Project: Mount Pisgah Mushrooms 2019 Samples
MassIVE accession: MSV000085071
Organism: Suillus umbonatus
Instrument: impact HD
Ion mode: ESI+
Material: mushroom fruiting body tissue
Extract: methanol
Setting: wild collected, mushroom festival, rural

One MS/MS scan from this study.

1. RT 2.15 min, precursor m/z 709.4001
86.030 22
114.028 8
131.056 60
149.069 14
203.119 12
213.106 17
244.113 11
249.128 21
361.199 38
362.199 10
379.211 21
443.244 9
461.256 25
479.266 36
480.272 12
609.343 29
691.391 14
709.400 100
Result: Level 4: C37H50F2N8O4 | [M+H]+.
Peaks: 709.400 C37H51F2N8O4+ precursor | 691.391 C37H49F2N8O3+ (H2O lost) | 203.119 C9H16FN2O2+
